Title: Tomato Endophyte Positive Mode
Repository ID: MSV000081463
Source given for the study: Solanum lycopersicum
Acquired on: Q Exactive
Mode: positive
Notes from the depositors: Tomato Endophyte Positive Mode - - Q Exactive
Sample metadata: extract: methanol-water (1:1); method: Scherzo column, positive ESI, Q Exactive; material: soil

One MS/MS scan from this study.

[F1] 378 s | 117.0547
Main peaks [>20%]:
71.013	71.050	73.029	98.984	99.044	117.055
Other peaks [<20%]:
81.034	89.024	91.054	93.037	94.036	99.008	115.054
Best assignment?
Ion C5H9O3+, likely [M+H]+ of C5H8O3; structure open. Confidence 0.82.
Ranked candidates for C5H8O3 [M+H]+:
1,5-dihydroxypent-1-en-3-one, O=C(C=CO)CCO, p=10%
none of these, p=90%
